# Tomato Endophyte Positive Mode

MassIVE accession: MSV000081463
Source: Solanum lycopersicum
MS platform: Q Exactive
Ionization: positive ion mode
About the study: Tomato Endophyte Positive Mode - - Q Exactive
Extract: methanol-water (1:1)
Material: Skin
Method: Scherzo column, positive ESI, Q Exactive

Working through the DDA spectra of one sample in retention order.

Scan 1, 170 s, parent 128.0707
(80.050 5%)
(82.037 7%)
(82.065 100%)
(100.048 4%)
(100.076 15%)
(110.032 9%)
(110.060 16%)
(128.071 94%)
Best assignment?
Composition C6H10NO2+; not identified further. Confidence 1.00.
Annotated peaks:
- 80.050 C5H6N+
- 82.065 C5H8N+
- 100.076 C5H10NO+
- 110.060 C6H8NO+
- 128.071 precursor

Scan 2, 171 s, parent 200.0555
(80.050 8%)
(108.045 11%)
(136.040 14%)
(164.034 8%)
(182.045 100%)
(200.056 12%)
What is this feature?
Likely formula C8H9NO5 ([M+H]+, ion C8H10NO5+). Confidence 0.97.
Structure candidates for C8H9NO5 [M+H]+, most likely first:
- 3-hydroxy-4,5-bis(hydroxymethyl)pyridine-2-carboxylic acid, O=C(O)c1ncc(CO)c(CO)c1O 14%
- something else 86%
Annotated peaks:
- 80.050 C5H6N+
- 108.045 C6H6NO+
- 136.040 C7H6NO2+
- 164.034 C8H6NO3+
- 182.045 C8H8NO4+
- 200.056 precursor

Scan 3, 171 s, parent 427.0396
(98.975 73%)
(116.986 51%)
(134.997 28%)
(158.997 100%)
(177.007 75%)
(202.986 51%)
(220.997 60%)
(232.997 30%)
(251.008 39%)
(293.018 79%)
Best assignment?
Unknown.

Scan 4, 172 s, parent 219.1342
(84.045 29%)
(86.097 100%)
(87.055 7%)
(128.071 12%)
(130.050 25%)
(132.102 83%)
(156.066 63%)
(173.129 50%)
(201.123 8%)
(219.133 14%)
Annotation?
Likely formula C9H18N2O4 ([M+H]+, ion C9H19N2O4+). Class: Carboxylic acids and derivatives. Confidence 0.99.
Annotated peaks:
- 84.045 C4H6NO+
- 86.097 C5H12N+
- 87.055 C3H7N2O+
- 128.071 C6H10NO2+
- 130.050 C5H8NO3+
- 132.102 C6H14NO2+
- 156.066 C7H10NO3+
- 173.129 C8H17N2O2+
- 201.123 C9H17N2O3+
- 219.133 precursor

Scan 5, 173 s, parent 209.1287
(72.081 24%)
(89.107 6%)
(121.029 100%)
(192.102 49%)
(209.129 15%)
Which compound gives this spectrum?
Composition C11H17N2O2+; not identified further. Class: Benzene and substituted derivatives. Confidence 1.00.
Annotated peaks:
- 72.081 C4H10N+
- 89.107 C4H13N2+
- 121.029 C7H5O2+
- 192.102 C11H14NO2+
- 209.129 precursor

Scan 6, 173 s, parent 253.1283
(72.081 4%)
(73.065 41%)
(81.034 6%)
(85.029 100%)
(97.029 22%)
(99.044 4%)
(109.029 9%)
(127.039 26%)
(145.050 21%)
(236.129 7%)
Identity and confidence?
Likely formula C10H20O7 ([M+H]+, ion C10H21O7+). Confidence 0.97.
Annotated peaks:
- 73.065 C4H9O+
- 81.034 C5H5O+
- 85.029 C4H5O2+
- 97.029 C5H5O2+
- 99.044 C5H7O2+
- 109.029 C6H5O2+
- 127.039 C6H7O3+

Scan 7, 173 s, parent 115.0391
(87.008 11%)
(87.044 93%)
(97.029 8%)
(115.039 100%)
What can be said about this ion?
Composition C5H7O3+; not identified further. Confidence 1.00.
Annotated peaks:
- 87.008 C3H3O3+
- 87.044 C4H7O2+
- 97.029 C5H5O2+
- 115.039 precursor

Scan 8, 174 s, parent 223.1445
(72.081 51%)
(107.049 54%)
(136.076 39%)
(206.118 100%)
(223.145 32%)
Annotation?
Composition C12H19N2O2+; not identified further. Class: Benzene and substituted derivatives. Confidence 1.00.
Annotated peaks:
- 72.081 C4H10N+
- 107.049 C7H7O+
- 136.076 C8H10NO+
- 206.118 C12H16NO2+
- 223.145 precursor

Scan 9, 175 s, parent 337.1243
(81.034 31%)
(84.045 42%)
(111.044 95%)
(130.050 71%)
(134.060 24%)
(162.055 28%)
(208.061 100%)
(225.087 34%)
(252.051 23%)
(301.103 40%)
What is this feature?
Likely formula C12H20N2O9 ([M+H]+, ion C12H21N2O9+). Class: Carboxylic acids and derivatives. Confidence 0.98.
Annotated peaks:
- 81.034 C5H5O+
- 84.045 C4H6NO+
- 111.044 C6H7O2+
- 130.050 C5H8NO3+
- 134.060 C8H8NO+
- 162.055 C9H8NO2+
- 208.061 C10H10NO4+
- 225.087 C10H13N2O4+
- 252.051 C11H10NO6+
- 301.103 C12H17N2O7+

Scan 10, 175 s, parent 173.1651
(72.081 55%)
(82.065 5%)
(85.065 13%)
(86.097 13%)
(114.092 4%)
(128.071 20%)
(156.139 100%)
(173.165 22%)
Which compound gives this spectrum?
Likely formula C9H20N2O ([M+H]+, ion C9H21N2O+). Confidence 0.99.
Annotated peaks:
- 72.081 C4H10N+
- 82.065 C5H8N+
- 85.065 C5H9O+
- 86.097 C5H12N+
- 114.092 C6H12NO+
- 156.139 C9H18NO+
- 173.165 precursor

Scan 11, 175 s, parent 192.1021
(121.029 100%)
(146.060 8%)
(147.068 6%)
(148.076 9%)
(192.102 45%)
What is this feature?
Composition C11H14NO2+; not identified further. Confidence 0.99.
Annotated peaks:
- 121.029 C7H5O2+
- 146.060 C9H8NO+
- 148.076 C9H10NO+
- 192.102 precursor

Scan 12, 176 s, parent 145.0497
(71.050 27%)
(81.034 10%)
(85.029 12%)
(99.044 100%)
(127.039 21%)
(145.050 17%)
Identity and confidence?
Composition C6H9O4+; not identified further. Confidence 1.00.
Annotated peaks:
- 71.050 C4H7O+
- 81.034 C5H5O+
- 85.029 C4H5O2+
- 99.044 C5H7O2+
- 127.039 C6H7O3+
- 145.050 precursor

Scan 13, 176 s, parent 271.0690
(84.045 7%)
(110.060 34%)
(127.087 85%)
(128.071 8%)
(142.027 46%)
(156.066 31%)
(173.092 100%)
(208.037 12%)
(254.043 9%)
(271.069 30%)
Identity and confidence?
Composition C7H16N2O7P+; not identified further. Class: Carboxylic acids and derivatives. Confidence 1.00.
Annotated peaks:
- 84.045 C4H6NO+
- 110.060 C6H8NO+
- 127.087 C6H11N2O+
- 128.071 C6H10NO2+
- 142.027 C2H9NO4P+
- 173.092 C7H13N2O3+
- 208.037 C6H11NO5P+
- 254.043 C7H13NO7P+
- 271.069 precursor

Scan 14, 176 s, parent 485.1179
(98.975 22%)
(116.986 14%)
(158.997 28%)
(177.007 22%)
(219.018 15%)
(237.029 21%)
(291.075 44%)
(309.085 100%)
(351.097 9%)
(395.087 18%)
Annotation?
Unassigned.

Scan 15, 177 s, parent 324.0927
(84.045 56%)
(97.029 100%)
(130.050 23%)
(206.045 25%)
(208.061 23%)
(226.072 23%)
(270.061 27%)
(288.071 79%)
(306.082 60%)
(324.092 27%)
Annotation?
Likely formula C11H17NO10 ([M+H]+, ion C11H18NO10+). Class: Carboxylic acids and derivatives. Confidence 0.98.
Structure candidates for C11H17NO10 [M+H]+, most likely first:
- O=C(O)CCC(NC(=O)C1OC(O)C(O)C(O)C1O)C(=O)O (in silico) 12%
- O=C(O)C(CCNC(=O)C1OC(O)C(O)C(O)C1O)C(=O)O 6%
- something else 82%
Annotated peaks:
- 84.045 C4H6NO+
- 97.029 C5H5O2+
- 130.050 C5H8NO3+
- 206.045 C10H8NO4+
- 208.061 C10H10NO4+
- 226.072 C10H12NO5+
- 270.061 C11H12NO7+
- 288.071 C11H14NO8+
- 306.082 C11H16NO9+
- 324.092 precursor

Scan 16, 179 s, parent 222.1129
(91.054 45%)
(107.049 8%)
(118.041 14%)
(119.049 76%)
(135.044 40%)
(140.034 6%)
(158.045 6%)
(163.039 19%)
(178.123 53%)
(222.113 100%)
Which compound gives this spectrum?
Composition C12H16NO3+; not identified further. Confidence 1.00.
Annotated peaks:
- 91.054 C7H7+
- 107.049 C7H7O+
- 118.041 C8H6O+•
- 119.049 C8H7O+
- 135.044 C8H7O2+
- 140.034 C6H6NO3+
- 163.039 C9H7O3+
- 178.123 C11H16NO+
- 222.113 precursor

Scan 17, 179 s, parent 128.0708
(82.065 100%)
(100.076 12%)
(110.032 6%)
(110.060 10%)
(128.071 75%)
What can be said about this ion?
Composition C6H10NO2+; not identified further. Confidence 1.00.
Annotated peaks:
- 82.065 C5H8N+
- 100.076 C5H10NO+
- 110.060 C6H8NO+
- 128.071 precursor

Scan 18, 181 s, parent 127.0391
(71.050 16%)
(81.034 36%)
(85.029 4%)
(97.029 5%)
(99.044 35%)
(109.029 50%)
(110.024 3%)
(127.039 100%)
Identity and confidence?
Composition C6H7O3+; not identified further. Confidence 1.00.
Annotated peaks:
- 71.050 C4H7O+
- 81.034 C5H5O+
- 85.029 C4H5O2+
- 97.029 C5H5O2+
- 99.044 C5H7O2+
- 109.029 C6H5O2+
- 127.039 precursor

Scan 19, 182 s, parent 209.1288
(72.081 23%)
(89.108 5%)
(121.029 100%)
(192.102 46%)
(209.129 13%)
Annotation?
Composition C11H17N2O2+; not identified further. Class: Benzene and substituted derivatives. Confidence 1.00.
Annotated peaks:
- 72.081 C4H10N+
- 89.108 C4H13N2+
- 121.029 C7H5O2+
- 192.102 C11H14NO2+
- 209.129 precursor

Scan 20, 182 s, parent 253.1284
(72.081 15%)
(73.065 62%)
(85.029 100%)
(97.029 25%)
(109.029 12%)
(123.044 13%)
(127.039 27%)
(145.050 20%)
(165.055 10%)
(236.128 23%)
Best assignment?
Likely formula C10H20O7 ([M+H]+, ion C10H21O7+). Confidence 0.95.
Annotated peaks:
- 73.065 C4H9O+
- 85.029 C4H5O2+
- 97.029 C5H5O2+
- 109.029 C6H5O2+
- 123.044 C7H7O2+
- 127.039 C6H7O3+
- 165.055 C9H9O3+

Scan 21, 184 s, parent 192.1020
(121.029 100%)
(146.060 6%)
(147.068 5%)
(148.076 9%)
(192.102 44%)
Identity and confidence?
Composition C11H14NO2+; not identified further. Confidence 0.99.
Annotated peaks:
- 121.029 C7H5O2+
- 146.060 C9H8NO+
- 148.076 C9H10NO+
- 192.102 precursor

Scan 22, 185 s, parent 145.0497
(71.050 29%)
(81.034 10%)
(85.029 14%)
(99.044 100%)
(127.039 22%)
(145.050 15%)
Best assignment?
Composition C6H9O4+; not identified further. Confidence 1.00.
Annotated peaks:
- 71.050 C4H7O+
- 81.034 C5H5O+
- 85.029 C4H5O2+
- 99.044 C5H7O2+
- 127.039 C6H7O3+
- 145.050 precursor

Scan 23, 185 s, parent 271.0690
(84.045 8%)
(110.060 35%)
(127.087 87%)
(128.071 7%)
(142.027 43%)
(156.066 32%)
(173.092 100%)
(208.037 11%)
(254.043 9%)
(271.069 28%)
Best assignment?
Composition C7H16N2O7P+; not identified further. Class: Carboxylic acids and derivatives. Confidence 1.00.
Annotated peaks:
- 84.045 C4H6NO+
- 110.060 C6H8NO+
- 127.087 C6H11N2O+
- 128.071 C6H10NO2+
- 142.027 C2H9NO4P+
- 173.092 C7H13N2O3+
- 208.037 C6H11NO5P+
- 254.043 C7H13NO7P+
- 271.069 precursor

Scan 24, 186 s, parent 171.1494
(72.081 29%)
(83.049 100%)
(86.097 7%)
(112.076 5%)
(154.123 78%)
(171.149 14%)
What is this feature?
Likely formula C9H18N2O ([M+H]+, ion C9H19N2O+). Confidence 0.99.
Structure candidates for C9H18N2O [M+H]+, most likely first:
- N-(4-aminobutyl)-3-methylbut-2-enamide, CC(C)=CC(=O)NCCCCN 36%
- N-(4-aminobutyl)-2-methylbut-2-enamide, CC=C(C)C(=O)NCCCCN 12%
- something else 52%
Annotated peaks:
- 72.081 C4H10N+
- 83.049 C5H7O+
- 86.097 C5H12N+
- 112.076 C6H10NO+
- 154.123 C9H16NO+
- 171.149 precursor

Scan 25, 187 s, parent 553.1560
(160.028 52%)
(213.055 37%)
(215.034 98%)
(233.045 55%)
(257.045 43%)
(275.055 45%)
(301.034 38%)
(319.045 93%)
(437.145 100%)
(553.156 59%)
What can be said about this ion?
Unknown.

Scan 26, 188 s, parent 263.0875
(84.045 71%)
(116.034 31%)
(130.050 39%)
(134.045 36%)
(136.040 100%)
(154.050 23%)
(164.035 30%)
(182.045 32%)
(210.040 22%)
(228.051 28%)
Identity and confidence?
Likely formula C9H14N2O7 ([M+H]+, ion C9H15N2O7+). Class: Carboxylic acids and derivatives. Confidence 0.99.
Structure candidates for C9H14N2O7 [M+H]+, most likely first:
- NC(=O)CCC(NC(=O)C(O)CC(=O)O)C(=O)O (in silico) 16%
- NC(CCC(=O)O)C(=O)NC(CC(=O)O)C(=O)O 7%
- something else 77%
Annotated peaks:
- 84.045 C4H6NO+
- 116.034 C4H6NO3+
- 130.050 C5H8NO3+
- 134.045 C4H8NO4+
- 136.040 C7H6NO2+
- 154.050 C7H8NO3+
- 164.035 C8H6NO3+
- 182.045 C8H8NO4+
- 210.040 C9H8NO5+
- 228.051 C9H10NO6+

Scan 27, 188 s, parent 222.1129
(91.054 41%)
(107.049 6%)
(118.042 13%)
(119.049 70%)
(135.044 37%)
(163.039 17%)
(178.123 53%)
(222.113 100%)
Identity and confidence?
Composition C12H16NO3+; not identified further. Confidence 1.00.
Annotated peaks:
- 91.054 C7H7+
- 107.049 C7H7O+
- 118.042 C8H6O+•
- 119.049 C8H7O+
- 135.044 C8H7O2+
- 163.039 C9H7O3+
- 178.123 C11H16NO+
- 222.113 precursor

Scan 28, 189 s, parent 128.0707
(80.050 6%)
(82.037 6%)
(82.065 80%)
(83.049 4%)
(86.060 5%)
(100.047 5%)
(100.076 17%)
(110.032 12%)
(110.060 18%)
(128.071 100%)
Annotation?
Composition C6H10NO2+; not identified further. Confidence 1.00.
Annotated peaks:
- 80.050 C5H6N+
- 82.065 C5H8N+
- 83.049 C5H7O+
- 86.060 C4H8NO+
- 100.076 C5H10NO+
- 110.060 C6H8NO+
- 128.071 precursor

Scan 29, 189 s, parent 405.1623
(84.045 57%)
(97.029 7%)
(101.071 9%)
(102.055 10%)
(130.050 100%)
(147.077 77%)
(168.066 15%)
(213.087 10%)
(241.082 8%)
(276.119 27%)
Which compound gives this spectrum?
Likely formula C15H24N4O9 ([M+H]+, ion C15H25N4O9+). Class: Carboxylic acids and derivatives. Confidence 0.99.
Structure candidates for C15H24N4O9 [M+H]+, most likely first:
- NC(=O)CCC(NC(=O)CCC(NC(=O)CCC(N)C(=O)O)C(=O)O)C(=O)O 44%
- something else 56%
Annotated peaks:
- 84.045 C4H6NO+
- 97.029 C5H5O2+
- 101.071 C4H9N2O+
- 102.055 C4H8NO2+
- 130.050 C5H8NO3+
- 147.077 C5H11N2O3+
- 168.066 C8H10NO3+
- 213.087 C9H13N2O4+
- 241.082 C10H13N2O5+
- 276.119 C10H18N3O6+

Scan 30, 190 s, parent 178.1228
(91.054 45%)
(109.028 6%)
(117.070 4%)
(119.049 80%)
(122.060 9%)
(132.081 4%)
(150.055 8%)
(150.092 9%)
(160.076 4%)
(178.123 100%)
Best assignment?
Composition C11H16NO+; not identified further. Confidence 1.00.
Annotated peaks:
- 91.054 C7H7+
- 117.070 C9H9+
- 119.049 C8H7O+
- 122.060 C7H8NO+
- 132.081 C9H10N+
- 150.092 C9H12NO+
- 178.123 precursor

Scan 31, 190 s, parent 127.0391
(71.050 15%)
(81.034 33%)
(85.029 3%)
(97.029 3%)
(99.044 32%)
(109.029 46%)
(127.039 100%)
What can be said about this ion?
Composition C6H7O3+; not identified further. Confidence 1.00.
Annotated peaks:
- 71.050 C4H7O+
- 81.034 C5H5O+
- 85.029 C4H5O2+
- 97.029 C5H5O2+
- 99.044 C5H7O2+
- 109.029 C6H5O2+
- 127.039 precursor

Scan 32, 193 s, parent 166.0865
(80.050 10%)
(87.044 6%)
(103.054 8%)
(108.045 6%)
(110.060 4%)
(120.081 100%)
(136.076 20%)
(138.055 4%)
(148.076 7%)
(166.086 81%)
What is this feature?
Composition C9H12NO2+; not identified further. Confidence 1.00.
Annotated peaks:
- 80.050 C5H6N+
- 87.044 C4H7O2+
- 103.054 C8H7+
- 108.045 C6H6NO+
- 110.060 C6H8NO+
- 120.081 C8H10N+
- 136.076 C8H10NO+
- 138.055 C7H8NO2+
- 148.076 C9H10NO+
- 166.086 precursor

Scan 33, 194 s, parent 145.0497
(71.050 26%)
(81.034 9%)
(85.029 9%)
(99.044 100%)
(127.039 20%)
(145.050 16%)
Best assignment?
Composition C6H9O4+; not identified further. Confidence 1.00.
Annotated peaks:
- 71.050 C4H7O+
- 81.034 C5H5O+
- 85.029 C4H5O2+
- 99.044 C5H7O2+
- 127.039 C6H7O3+
- 145.050 precursor

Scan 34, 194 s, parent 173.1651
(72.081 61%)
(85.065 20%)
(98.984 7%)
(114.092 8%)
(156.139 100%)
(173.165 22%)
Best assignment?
Likely formula C9H20N2O ([M+H]+, ion C9H21N2O+). Class: Carboximidic acids and derivatives. Confidence 0.99.
Annotated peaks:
- 72.081 C4H10N+
- 85.065 C5H9O+
- 114.092 C6H12NO+
- 156.139 C9H18NO+
- 173.165 precursor

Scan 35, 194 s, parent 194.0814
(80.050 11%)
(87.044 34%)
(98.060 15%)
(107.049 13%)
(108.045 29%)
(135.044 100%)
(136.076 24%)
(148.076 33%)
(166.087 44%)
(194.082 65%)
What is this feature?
Composition C10H12NO3+; not identified further. Confidence 0.99.
Annotated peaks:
- 80.050 C5H6N+
- 87.044 C4H7O2+
- 98.060 C5H8NO+
- 107.049 C7H7O+
- 108.045 C6H6NO+
- 135.044 C8H7O2+
- 136.076 C8H10NO+
- 148.076 C9H10NO+
- 166.087 C9H12NO2+
- 194.082 precursor

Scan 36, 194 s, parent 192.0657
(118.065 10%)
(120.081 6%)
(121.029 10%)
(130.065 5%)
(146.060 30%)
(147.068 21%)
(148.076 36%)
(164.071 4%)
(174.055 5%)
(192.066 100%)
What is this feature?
Composition C10H10NO3+; not identified further. Confidence 0.99.
Annotated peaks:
- 118.065 C8H8N+
- 120.081 C8H10N+
- 121.029 C7H5O2+
- 130.065 C9H8N+
- 146.060 C9H8NO+
- 147.068 C9H9NO+•
- 148.076 C9H10NO+
- 164.071 C9H10NO2+
- 174.055 C10H8NO2+
- 192.066 precursor

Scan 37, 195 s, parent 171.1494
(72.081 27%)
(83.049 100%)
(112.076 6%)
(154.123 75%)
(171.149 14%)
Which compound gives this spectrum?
Likely formula C9H18N2O ([M+H]+, ion C9H19N2O+). Confidence 0.99.
Structure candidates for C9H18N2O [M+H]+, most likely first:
- N-(4-aminobutyl)-3-methylbut-2-enamide, CC(C)=CC(=O)NCCCCN 36%
- N-(4-aminobutyl)-2-methylbut-2-enamide, CC=C(C)C(=O)NCCCCN 12%
- something else 52%
Annotated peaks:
- 72.081 C4H10N+
- 83.049 C5H7O+
- 112.076 C6H10NO+
- 154.123 C9H16NO+
- 171.149 precursor

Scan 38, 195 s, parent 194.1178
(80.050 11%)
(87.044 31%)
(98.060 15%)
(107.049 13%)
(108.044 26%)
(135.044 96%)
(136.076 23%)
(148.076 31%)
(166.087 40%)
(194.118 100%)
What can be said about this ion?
Likely formula C11H15NO2 ([M+H]+, ion C11H16NO2+). Confidence 0.85.
Structure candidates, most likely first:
- isoproterenol, CC(C)NCC(O)c1ccc(O)c(O)c1 as [M+H-H2O]+ 5%
- 2-phenyl-2-(propylamino)acetic acid, CCCNC(C(=O)O)c1ccccc1 as [M+H]+ 5%
- 2-phenyl-2-(propan-2-ylamino)acetic acid, CC(C)NC(C(=O)O)c1ccccc1 as [M+H]+ 3%
- something else 87%
Annotated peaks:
- 80.050 C5H6N+
- 87.044 C4H7O2+
- 98.060 C5H8NO+
- 107.049 C7H7O+
- 108.044 C6H6NO+
- 135.044 C8H7O2+
- 136.076 C8H10NO+
- 148.076 C9H10NO+
- 166.087 C9H12NO2+
- 194.118 precursor
